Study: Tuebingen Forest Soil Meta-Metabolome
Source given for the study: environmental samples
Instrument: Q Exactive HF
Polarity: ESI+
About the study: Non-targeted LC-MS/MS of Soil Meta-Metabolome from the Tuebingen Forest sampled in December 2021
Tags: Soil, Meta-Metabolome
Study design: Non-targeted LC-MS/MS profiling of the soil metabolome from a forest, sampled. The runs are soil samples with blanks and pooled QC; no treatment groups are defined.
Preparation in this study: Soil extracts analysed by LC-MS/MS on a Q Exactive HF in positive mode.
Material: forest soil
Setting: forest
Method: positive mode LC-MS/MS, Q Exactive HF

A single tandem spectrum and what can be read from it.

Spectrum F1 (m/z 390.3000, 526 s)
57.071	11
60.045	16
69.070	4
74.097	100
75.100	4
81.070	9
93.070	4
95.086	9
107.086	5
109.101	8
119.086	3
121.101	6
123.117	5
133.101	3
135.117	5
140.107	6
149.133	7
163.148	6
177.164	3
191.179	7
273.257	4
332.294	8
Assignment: Ion C24H40NO3+, likely [M+H]+ of C24H39NO3; structure open. Estimated probability 0.92.
